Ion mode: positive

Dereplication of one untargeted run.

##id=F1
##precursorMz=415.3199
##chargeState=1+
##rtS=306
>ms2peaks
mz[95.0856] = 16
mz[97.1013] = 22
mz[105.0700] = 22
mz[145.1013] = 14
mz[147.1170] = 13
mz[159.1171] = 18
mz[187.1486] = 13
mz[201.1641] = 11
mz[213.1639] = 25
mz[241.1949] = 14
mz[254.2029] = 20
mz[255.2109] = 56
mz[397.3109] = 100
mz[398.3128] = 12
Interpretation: The ion is C27H43O3+. Likely class: Steroids and steroid derivatives.
Assigned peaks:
  95.0856: C7H11+
  97.1013: C7H13+
  105.0700: C8H9+
  145.1013: C11H13+
  147.1170: C11H15+
  159.1171: C12H15+
  187.1486: C14H19+
  201.1641: C15H21+
  213.1639: C16H21+
  241.1949: C18H25+
  254.2029: C19H26+•
  255.2109: C19H27+
  397.3109: C27H41O2+ loss of H2O

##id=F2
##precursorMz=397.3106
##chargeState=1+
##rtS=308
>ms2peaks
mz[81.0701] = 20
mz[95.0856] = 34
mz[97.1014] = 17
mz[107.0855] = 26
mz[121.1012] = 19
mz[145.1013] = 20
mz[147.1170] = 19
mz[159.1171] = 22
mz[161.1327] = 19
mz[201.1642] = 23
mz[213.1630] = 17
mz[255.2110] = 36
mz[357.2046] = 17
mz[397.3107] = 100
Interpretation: The ion is C27H41O2+. Likely class: Steroids and steroid derivatives. Possibly an in-source product of F1.
Assigned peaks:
  81.0701: C6H9+
  95.0856: C7H11+
  97.1014: C7H13+
  107.0855: C8H11+
  121.1012: C9H13+
  145.1013: C11H13+
  147.1170: C11H15+
  159.1171: C12H15+
  161.1327: C12H17+
  201.1642: C15H21+
  213.1630: C16H21+
  255.2110: C19H27+
  397.3107: C27H41O2+ (precursor)

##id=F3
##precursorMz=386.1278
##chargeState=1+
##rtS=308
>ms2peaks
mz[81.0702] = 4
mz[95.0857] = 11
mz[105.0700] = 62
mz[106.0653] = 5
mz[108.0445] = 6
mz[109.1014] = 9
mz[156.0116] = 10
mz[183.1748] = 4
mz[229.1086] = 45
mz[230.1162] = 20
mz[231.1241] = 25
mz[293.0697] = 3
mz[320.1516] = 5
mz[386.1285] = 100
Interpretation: Likely formula C18H19N5O3S ([M+H]+, ion C18H20N5O3S+).
Assigned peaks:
  81.0702: C6H9+
  95.0857: C7H11+
  105.0700: C8H9+
  106.0653: C7H8N+
  108.0445: C6H6NO+
  109.1014: C8H13+
  156.0116: C6H6NO2S+
  229.1086: C12H13N4O+
  230.1162: C12H14N4O+•
  231.1241: C12H15N4O+
  293.0697: C12H13N4O3S+ loss of C6H7N
  320.1516: C18H18N5O+ loss of H2O2S
  386.1285: C18H20N5O3S+ (precursor)

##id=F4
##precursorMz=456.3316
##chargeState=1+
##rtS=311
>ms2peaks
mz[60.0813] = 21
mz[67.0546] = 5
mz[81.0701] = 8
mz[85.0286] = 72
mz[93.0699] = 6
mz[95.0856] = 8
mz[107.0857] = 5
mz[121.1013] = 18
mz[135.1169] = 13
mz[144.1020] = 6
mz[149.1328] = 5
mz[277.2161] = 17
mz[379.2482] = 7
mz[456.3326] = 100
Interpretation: CAR 18:2;O2, C25H45NO6, [M+H]+; acylcarnitine by its class-specific fragments.
Assigned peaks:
  60.0813: C3H10N+
  67.0546: C5H7+
  81.0701: C6H9+
  85.0286: C4H5O2+
  93.0699: C7H9+
  95.0856: C7H11+
  107.0857: C8H11+
  121.1013: C9H13+
  135.1169: C10H15+
  144.1020: C7H14NO2+
  149.1328: C11H17+
  277.2161: C18H29O2+
  379.2482: C22H35O5+ loss of C3H11NO
  456.3326: C25H46NO6+ (precursor)

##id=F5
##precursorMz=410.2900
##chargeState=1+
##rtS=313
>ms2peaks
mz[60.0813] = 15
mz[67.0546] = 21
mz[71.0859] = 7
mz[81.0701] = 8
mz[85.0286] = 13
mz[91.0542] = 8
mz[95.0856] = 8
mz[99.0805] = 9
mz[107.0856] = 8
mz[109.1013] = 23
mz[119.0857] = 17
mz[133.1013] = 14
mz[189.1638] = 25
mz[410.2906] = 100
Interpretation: CAR 16:3;O, C23H39NO5, [M+H]+; acylcarnitine by its class-specific fragments.
Assigned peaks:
  60.0813: C3H10N+
  67.0546: C5H7+
  71.0859: C5H11+
  81.0701: C6H9+
  85.0286: C4H5O2+
  91.0542: C7H7+
  95.0856: C7H11+
  99.0805: C6H11O+
  107.0856: C8H11+
  109.1013: C8H13+
  119.0857: C9H11+
  133.1013: C10H13+
  189.1638: C14H21+
  410.2906: C23H40NO5+ (precursor)

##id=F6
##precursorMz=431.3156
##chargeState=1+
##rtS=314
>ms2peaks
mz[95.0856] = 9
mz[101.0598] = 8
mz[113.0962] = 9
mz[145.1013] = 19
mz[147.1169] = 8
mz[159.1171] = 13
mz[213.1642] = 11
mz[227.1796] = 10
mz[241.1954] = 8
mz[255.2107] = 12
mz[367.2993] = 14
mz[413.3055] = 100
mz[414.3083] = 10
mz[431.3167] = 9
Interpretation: The ion is C27H43O4+. Likely class: Steroids and steroid derivatives.
Assigned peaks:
  95.0856: C7H11+
  101.0598: C5H9O2+
  113.0962: C7H13O+
  145.1013: C11H13+
  147.1169: C11H15+
  159.1171: C12H15+
  213.1642: C16H21+
  227.1796: C17H23+
  241.1954: C18H25+
  255.2107: C19H27+
  367.2993: C26H39O+ loss of CH2O2 + H2O
  413.3055: C27H41O3+ loss of H2O
  431.3167: C27H43O4+ (precursor)

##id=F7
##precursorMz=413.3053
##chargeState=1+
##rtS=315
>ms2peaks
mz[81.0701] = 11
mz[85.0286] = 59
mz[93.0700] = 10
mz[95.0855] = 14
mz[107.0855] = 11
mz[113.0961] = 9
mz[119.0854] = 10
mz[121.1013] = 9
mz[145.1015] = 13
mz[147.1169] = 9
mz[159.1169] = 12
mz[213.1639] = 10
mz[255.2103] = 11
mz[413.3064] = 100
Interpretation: Ion formula probably C27H41O3+. Possibly an in-source product of F6.
Assigned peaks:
  81.0701: C6H9+
  85.0286: C4H5O2+
  93.0700: C7H9+
  95.0855: C7H11+
  107.0855: C8H11+
  113.0961: C7H13O+
  119.0854: C9H11+
  121.1013: C9H13+
  145.1015: C11H13+
  147.1169: C11H15+
  159.1169: C12H15+
  213.1639: C16H21+
  255.2103: C19H27+
  413.3064: C27H41O3+ (precursor)

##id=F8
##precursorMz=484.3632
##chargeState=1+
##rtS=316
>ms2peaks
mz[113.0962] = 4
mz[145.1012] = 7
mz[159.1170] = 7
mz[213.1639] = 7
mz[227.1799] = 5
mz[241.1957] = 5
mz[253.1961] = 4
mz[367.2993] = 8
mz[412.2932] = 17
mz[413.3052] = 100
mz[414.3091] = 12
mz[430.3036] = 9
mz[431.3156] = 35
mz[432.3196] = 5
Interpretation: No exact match. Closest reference: trihydroxycholestanoic acid, CC(CCCC(C)C1CCC2C3C(O)CC4CC(O)CCC4(C)C3CC(O)C12C)C(=O)O ([M+NH4]+ 468.3684), shifted by +15.9949 (+O). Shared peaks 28, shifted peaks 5. Formula C27H46O6, [M+NH4]+. Most simply an extra oxygen (hydroxylated or oxidized form), position undetermined. Treat the relationship as a lead only.
Assigned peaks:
  113.0962: C7H13O+
  145.1012: C11H13+
  159.1170: C12H15+
  213.1639: C16H21+
  227.1799: C17H23+
  241.1957: C18H25+
  253.1961: C19H25+
  413.3052: C27H41O3+ loss of H9NO3
  431.3156: C27H43O4+ loss of 2 H2O + NH3

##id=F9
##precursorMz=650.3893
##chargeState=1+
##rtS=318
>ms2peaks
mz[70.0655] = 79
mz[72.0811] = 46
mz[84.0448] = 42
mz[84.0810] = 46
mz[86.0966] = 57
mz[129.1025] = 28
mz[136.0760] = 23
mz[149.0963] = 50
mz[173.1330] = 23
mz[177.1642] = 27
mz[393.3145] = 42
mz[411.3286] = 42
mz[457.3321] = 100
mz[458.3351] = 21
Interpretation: The ion is C35H56NO10+.
Assigned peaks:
  149.0963: C10H13O+
  173.1330: C13H17+
  177.1642: C13H21+
  393.3145: C28H41O+
  457.3321: C29H45O4+

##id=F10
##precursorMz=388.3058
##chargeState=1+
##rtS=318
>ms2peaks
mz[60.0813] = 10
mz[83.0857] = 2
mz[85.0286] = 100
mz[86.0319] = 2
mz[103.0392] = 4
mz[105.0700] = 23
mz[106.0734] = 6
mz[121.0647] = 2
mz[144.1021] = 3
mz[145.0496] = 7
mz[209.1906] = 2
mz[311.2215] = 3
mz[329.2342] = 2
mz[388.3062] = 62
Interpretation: Lipid: CAR 14:0;O (C21H41NO5, [M+H]+).
Assigned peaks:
  60.0813: C3H10N+
  85.0286: C4H5O2+
  105.0700: C8H9+
  145.0496: C6H9O4+
  388.3062: C21H42NO5+ (precursor)

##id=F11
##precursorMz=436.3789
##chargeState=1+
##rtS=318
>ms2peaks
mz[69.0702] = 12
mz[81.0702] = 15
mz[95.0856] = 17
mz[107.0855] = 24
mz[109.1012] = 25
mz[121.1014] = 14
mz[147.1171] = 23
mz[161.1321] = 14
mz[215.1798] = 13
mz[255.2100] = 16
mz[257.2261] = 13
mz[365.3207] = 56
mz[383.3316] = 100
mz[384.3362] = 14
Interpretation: The ion is C27H50NO3+. Likely class: Steroids and steroid derivatives.
Structure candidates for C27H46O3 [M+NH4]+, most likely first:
  CC(C)=CCCC(C)C1CCC2C3C(O)CC4CC(O)CCC4(C)C3CC(O)C12C, p=0.16
  none of these, p=0.84
Assigned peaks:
  69.0702: C5H9+
  81.0702: C6H9+
  95.0856: C7H11+
  107.0855: C8H11+
  109.1012: C8H13+
  121.1014: C9H13+
  147.1171: C11H15+
  161.1321: C12H17+
  215.1798: C16H23+
  365.3207: C27H41+ loss of H9NO3
  383.3316: C27H43O+ loss of 2 H2O + NH3

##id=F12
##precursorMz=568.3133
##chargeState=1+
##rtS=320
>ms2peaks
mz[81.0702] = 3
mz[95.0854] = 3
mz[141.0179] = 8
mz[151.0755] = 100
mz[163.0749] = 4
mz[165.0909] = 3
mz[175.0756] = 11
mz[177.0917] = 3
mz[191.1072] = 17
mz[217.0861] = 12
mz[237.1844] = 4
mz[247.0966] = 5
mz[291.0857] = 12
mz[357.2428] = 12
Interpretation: Likely formula C29H42O10 ([M+NH4]+, ion C29H46NO10+).
Assigned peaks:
  141.0179: C6H5O4+
  151.0755: C9H11O2+
  175.0756: C11H11O2+
  191.1072: C12H15O2+
  217.0861: C13H13O3+
  247.0966: C14H15O4+
  291.0857: C15H15O6+
  357.2428: C23H33O3+

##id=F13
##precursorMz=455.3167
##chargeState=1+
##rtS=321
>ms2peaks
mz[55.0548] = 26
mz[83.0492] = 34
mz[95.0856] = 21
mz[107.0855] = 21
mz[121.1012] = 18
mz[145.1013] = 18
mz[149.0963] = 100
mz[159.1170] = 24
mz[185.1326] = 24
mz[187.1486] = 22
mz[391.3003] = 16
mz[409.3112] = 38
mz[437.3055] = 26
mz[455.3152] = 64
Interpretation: The ion is C29H43O4+.
Assigned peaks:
  55.0548: C4H7+
  83.0492: C5H7O+
  95.0856: C7H11+
  107.0855: C8H11+
  121.1012: C9H13+
  145.1013: C11H13+
  149.0963: C10H13O+
  159.1170: C12H15+
  185.1326: C14H17+
  187.1486: C14H19+
  391.3003: C28H39O+ loss of CH2O2 + H2O
  409.3112: C28H41O2+ loss of CH2O2
  437.3055: C29H41O3+ loss of H2O
  455.3152: C29H43O4+ (precursor)

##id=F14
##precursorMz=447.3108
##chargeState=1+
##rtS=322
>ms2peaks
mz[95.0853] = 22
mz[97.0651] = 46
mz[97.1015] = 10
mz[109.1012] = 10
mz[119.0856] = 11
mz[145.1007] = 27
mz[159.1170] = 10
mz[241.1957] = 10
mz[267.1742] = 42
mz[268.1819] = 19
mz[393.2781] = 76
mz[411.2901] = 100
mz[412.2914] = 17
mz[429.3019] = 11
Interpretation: The ion is C27H43O5+. Likely class: Steroids and steroid derivatives.
Assigned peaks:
  95.0853: C7H11+
  97.0651: C6H9O+
  97.1015: C7H13+
  109.1012: C8H13+
  119.0856: C9H11+
  145.1007: C11H13+
  159.1170: C12H15+
  241.1957: C18H25+
  268.1819: C19H24O+•
  393.2781: C27H37O2+ loss of 3 H2O
  411.2901: C27H39O3+ loss of 2 H2O
  429.3019: C27H41O4+ loss of H2O

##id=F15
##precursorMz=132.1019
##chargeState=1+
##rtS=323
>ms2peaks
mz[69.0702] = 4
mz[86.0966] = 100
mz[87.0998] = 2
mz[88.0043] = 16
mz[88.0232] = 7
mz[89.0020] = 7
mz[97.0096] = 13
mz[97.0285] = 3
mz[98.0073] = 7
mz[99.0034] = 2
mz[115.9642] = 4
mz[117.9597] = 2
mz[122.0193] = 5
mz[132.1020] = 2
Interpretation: Likely formula C6H13NO2 ([M+H]+, ion C6H14NO2+). Likely class: Carboxylic acids and derivatives.
Structure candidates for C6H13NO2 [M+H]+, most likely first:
  Leucine, CC(C)CC(N)C(=O)O, p=0.13
  Isoleucine, CCC(C)C(N)C(=O)O, p=0.06
  Norleucine, CCCCC(N)C(=O)O, p=0.04
  none of these, p=0.77
Assigned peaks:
  86.0966: C5H12N+ loss of CH2O2
  132.1020: C6H14NO2+ (precursor)

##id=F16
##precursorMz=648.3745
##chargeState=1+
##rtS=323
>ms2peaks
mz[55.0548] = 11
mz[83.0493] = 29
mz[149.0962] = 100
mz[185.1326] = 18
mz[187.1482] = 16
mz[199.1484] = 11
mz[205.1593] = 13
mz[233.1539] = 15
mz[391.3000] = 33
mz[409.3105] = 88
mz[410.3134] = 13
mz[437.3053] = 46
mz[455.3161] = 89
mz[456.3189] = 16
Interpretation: Likely formula C35H50O10 ([M+NH4]+, ion C35H54NO10+).
Assigned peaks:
  55.0548: C4H7+
  83.0493: C5H7O+
  149.0962: C10H13O+
  185.1326: C14H17+
  187.1482: C14H19+
  199.1484: C15H19+
  205.1593: C14H21O+
  233.1539: C15H21O2+
  391.3000: C28H39O+
  409.3105: C28H41O2+
  437.3053: C29H41O3+
  455.3161: C29H43O4+

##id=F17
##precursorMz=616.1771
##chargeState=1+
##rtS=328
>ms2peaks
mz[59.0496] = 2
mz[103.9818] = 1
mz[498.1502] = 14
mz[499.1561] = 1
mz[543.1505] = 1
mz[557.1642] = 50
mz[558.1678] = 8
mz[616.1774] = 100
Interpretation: Unassigned.

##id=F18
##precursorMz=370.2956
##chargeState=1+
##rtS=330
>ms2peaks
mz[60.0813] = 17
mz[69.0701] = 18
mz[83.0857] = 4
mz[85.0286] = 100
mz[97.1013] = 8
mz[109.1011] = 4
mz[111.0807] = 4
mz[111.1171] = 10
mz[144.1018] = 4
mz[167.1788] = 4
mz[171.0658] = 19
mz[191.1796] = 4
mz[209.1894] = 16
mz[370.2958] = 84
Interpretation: Lipid: CAR 14:1 (C21H39NO4, [M+H]+).
Assigned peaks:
  60.0813: C3H10N+
  69.0701: C5H9+
  83.0857: C6H11+
  85.0286: C4H5O2+
  97.1013: C7H13+
  111.1171: C8H15+
  144.1018: C7H14NO2+
  171.0658: C8H11O4+
  209.1894: C14H25O+
  370.2958: C21H40NO4+ (precursor)

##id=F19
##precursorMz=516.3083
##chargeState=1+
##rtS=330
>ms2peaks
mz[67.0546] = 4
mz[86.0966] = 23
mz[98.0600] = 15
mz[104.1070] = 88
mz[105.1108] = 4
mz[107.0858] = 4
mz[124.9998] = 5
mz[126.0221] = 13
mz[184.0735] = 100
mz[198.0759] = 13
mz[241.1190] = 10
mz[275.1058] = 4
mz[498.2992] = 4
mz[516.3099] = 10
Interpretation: lysophosphatidylcholine; LPC 18:4; C26H46NO7P; [M+H]+. Double-bond position and branching are not determined.
Assigned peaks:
  86.0966: C5H12N+
  98.0600: C5H8NO+
  104.1070: C5H14NO+
  124.9998: C2H6O4P+
  184.0735: C5H15NO4P+
  198.0759: C9H12NO4+
  275.1058: C19H15O2+
  498.2992: C26H45NO6P+ loss of H2O
  516.3099: C26H47NO7P+ (precursor)

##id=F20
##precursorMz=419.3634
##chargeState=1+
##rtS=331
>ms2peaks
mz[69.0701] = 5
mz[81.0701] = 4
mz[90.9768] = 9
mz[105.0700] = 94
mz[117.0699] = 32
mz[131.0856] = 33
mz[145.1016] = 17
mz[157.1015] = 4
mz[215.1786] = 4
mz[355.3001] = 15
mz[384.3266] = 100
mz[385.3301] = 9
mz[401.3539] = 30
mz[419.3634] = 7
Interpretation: Likely formula C26H46N2O2 ([M+H]+, ion C26H47N2O2+).
Assigned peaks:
  69.0701: C5H9+
  81.0701: C6H9+
  105.0700: C8H9+
  117.0699: C9H9+
  131.0856: C10H11+
  145.1016: C11H13+
  157.1015: C12H13+
  215.1786: C16H23+
  355.3001: C25H39O+ loss of CH8N2O
  384.3266: C26H42NO+ loss of H2O + NH3
  401.3539: C26H45N2O+ loss of H2O
  419.3634: C26H47N2O2+ (precursor)

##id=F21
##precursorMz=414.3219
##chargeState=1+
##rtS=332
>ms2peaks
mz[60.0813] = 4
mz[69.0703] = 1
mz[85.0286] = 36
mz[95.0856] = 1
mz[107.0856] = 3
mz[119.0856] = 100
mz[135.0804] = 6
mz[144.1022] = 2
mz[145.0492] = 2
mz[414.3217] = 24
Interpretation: The ion is C23H44NO5+.
Assigned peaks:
  60.0813: C3H10N+
  85.0286: C4H5O2+
  119.0856: C9H11+
  135.0804: C9H11O+
  414.3217: C23H44NO5+ (precursor)

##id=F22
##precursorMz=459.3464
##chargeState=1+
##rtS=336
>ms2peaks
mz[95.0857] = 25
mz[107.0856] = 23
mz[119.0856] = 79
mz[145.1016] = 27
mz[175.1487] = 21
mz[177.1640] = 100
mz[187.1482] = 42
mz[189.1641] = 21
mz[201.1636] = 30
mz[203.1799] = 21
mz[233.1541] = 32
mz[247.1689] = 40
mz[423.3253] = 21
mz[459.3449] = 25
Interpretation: Likely formula C29H46O4 ([M+H]+, ion C29H47O4+).
Assigned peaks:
  95.0857: C7H11+
  107.0856: C8H11+
  119.0856: C9H11+
  145.1016: C11H13+
  175.1487: C13H19+
  177.1640: C13H21+
  187.1482: C14H19+
  189.1641: C14H21+
  201.1636: C15H21+
  203.1799: C15H23+
  233.1541: C15H21O2+
  247.1689: C16H23O2+
  423.3253: C29H43O2+ loss of 2 H2O
  459.3449: C29H47O4+ (precursor)

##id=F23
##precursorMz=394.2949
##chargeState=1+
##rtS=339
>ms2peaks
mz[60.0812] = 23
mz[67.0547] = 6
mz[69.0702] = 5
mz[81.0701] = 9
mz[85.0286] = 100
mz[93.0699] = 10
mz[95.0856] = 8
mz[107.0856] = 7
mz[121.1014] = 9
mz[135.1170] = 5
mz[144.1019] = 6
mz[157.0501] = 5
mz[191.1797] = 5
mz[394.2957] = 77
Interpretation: The ion is C23H40NO4+. Likely class: Fatty Acyls.
Assigned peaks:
  60.0812: C3H10N+
  67.0547: C5H7+
  69.0702: C5H9+
  81.0701: C6H9+
  85.0286: C4H5O2+
  93.0699: C7H9+
  95.0856: C7H11+
  107.0856: C8H11+
  121.1014: C9H13+
  135.1170: C10H15+
  144.1019: C7H14NO2+
  157.0501: C7H9O4+
  191.1797: C14H23+
  394.2957: C23H40NO4+ (precursor)

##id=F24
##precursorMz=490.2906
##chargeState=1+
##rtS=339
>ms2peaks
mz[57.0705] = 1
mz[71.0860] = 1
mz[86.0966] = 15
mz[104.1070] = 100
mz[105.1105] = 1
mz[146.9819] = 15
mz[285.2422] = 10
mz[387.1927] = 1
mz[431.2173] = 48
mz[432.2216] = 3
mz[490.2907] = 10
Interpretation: LPC 14:0, C22H46NO7P, [M+Na]+ (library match). Belongs to lysophosphatidylcholine.
Assigned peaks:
  86.0966: C5H12N+
  104.1070: C5H14NO+
  146.9819: C2H5NaO4P+
  285.2422: C17H33O3+
  431.2173: C19H37NaO7P+ loss of C3H9N
  490.2907: C22H46NNaO7P+ (precursor)

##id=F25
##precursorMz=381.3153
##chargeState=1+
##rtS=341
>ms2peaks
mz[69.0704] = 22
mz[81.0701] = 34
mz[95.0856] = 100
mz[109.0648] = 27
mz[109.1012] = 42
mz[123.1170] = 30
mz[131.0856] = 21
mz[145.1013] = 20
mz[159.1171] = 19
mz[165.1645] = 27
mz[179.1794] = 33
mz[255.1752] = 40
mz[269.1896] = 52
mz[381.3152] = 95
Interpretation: Ion formula probably C27H41O+.
Assigned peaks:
  69.0704: C5H9+
  81.0701: C6H9+
  95.0856: C7H11+
  109.0648: C7H9O+
  109.1012: C8H13+
  123.1170: C9H15+
  131.0856: C10H11+
  145.1013: C11H13+
  159.1171: C12H15+
  165.1645: C12H21+
  179.1794: C13H23+
  255.1752: C18H23O+
  269.1896: C19H25O+
  381.3152: C27H41O+ (precursor)

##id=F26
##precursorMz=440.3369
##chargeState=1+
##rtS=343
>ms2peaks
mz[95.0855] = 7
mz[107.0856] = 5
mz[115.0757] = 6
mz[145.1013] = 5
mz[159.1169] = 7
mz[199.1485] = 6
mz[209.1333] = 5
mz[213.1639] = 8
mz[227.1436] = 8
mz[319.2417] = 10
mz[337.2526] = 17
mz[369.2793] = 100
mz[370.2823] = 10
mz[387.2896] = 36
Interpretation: C25H42O5, [M+NH4]+: Cholic Acid, Methyl Ester or an isomer (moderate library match). COC(=O)CCC(C)C1CCC2C3C(O)CC4CC(O)CCC4(C)C3CC(O)C12C. Class: Steroids and steroid derivatives.
Assigned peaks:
  115.0757: C6H11O2+
  159.1169: C12H15+
  199.1485: C15H19+
  209.1333: C16H17+
  213.1639: C16H21+
  337.2526: C24H33O+
  369.2793: C25H37O2+ loss of H9NO3
  387.2896: C25H39O3+ loss of 2 H2O + NH3

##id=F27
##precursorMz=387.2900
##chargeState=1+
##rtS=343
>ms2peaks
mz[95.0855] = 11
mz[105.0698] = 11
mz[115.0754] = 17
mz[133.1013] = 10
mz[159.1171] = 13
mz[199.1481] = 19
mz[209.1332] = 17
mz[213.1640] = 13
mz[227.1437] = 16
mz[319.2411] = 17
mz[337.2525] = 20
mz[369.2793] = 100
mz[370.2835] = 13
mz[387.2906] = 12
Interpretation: The ion is C25H39O3+. Likely class: Steroids and steroid derivatives. Possibly an in-source product of F26.
Assigned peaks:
  95.0855: C7H11+
  105.0698: C8H9+
  115.0754: C6H11O2+
  133.1013: C10H13+
  159.1171: C12H15+
  199.1481: C15H19+
  209.1332: C16H17+
  213.1640: C16H21+
  227.1437: C16H19O+
  319.2411: C24H31+ loss of CH8O3
  337.2525: C24H33O+ loss of CH6O2
  369.2793: C25H37O2+ loss of H2O
  387.2906: C25H39O3+ (precursor)

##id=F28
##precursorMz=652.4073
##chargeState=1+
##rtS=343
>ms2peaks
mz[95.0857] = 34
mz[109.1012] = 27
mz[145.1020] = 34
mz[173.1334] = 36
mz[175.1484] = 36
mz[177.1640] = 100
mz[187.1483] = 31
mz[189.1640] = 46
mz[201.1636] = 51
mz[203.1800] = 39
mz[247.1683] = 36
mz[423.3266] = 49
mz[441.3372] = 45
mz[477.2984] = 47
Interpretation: Likely formula C35H54O10 ([M+NH4]+, ion C35H58NO10+).
Assigned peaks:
  95.0857: C7H11+
  109.1012: C8H13+
  145.1020: C11H13+
  173.1334: C13H17+
  175.1484: C13H19+
  177.1640: C13H21+
  187.1483: C14H19+
  189.1640: C14H21+
  201.1636: C15H21+
  203.1800: C15H23+
  423.3266: C29H43O2+
  441.3372: C29H45O3+

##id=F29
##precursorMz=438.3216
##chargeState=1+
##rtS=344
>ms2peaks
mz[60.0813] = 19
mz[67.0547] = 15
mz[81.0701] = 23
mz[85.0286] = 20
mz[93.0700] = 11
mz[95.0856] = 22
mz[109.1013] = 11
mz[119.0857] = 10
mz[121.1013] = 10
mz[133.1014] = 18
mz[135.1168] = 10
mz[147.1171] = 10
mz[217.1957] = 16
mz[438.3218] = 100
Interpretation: [M+H]+ of CAR 18:3;O, C25H43NO5 (rule-based lipid annotation).
Assigned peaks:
  60.0813: C3H10N+
  67.0547: C5H7+
  81.0701: C6H9+
  85.0286: C4H5O2+
  93.0700: C7H9+
  95.0856: C7H11+
  109.1013: C8H13+
  119.0857: C9H11+
  121.1013: C9H13+
  133.1014: C10H13+
  135.1168: C10H15+
  147.1171: C11H15+
  217.1957: C16H25+
  438.3218: C25H44NO5+ (precursor)

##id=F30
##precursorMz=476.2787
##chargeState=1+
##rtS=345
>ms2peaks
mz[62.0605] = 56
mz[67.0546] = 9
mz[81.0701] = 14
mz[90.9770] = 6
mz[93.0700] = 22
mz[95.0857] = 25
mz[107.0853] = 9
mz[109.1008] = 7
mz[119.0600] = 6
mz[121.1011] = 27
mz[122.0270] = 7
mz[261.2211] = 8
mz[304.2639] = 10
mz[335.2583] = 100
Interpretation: LPE 18:3, C23H42NO7P, [M+H]+; lysophosphatidylethanolamine by its class-specific fragments.
Assigned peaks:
  62.0605: C2H8NO+
  67.0546: C5H7+
  81.0701: C6H9+
  93.0700: C7H9+
  95.0857: C7H11+
  107.0853: C8H11+
  109.1008: C8H13+
  121.1011: C9H13+
  261.2211: C18H29O+
  304.2639: C20H34NO+
  335.2583: C21H35O3+

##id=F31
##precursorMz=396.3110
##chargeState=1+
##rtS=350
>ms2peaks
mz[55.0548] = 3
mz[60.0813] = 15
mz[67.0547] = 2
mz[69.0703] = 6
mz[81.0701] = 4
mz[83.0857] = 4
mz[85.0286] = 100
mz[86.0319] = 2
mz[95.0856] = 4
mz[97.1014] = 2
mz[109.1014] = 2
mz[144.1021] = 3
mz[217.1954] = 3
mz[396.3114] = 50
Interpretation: The ion is C23H42NO4+. Likely class: Fatty Acyls.
Assigned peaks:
  60.0813: C3H10N+
  69.0703: C5H9+
  85.0286: C4H5O2+
  396.3114: C23H42NO4+ (precursor)

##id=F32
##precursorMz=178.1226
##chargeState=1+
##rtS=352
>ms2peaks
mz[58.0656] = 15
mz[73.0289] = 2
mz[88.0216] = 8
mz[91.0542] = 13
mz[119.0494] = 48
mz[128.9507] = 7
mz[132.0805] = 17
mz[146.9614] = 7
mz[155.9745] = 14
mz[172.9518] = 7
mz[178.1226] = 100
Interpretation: The ion is C11H16NO+.
Structure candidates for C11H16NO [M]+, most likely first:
  trimethyl(phenacyl)azanium, C[N+](C)(C)CC(=O)c1ccccc1, p=0.23
  (3-formylphenyl)methyl-trimethylazanium, C[N+](C)(C)Cc1cccc(C=O)c1, p=0.18
  (2-formylphenyl)methyl-trimethylazanium, C[N+](C)(C)Cc1ccccc1C=O, p=0.17
  (4-formylphenyl)methyl-trimethylazanium, C[N+](C)(C)Cc1ccc(C=O)cc1, p=0.04
  none of these, p=0.38
Assigned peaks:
  58.0656: C3H8N+
  91.0542: C7H7+ loss of C4H9NO
  119.0494: C8H7O+ loss of C3H9N
  132.0805: C9H10N+ loss of C2H6O
  178.1226: C11H16NO+ (precursor)

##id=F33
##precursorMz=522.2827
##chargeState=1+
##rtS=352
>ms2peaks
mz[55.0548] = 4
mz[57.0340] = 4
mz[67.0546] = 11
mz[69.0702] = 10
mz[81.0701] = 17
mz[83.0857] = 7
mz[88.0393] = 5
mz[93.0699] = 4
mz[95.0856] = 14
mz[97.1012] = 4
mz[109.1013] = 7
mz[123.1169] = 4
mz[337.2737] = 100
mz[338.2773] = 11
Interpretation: The ion is C24H45NO9P+. Likely class: Glycerophospholipids.
Assigned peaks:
  55.0548: C4H7+
  57.0340: C3H5O+
  67.0546: C5H7+
  69.0702: C5H9+
  81.0701: C6H9+
  83.0857: C6H11+
  88.0393: C3H6NO2+
  93.0699: C7H9+
  95.0856: C7H11+
  97.1012: C7H13+
  109.1013: C8H13+
  123.1169: C9H15+
  337.2737: C21H37O3+
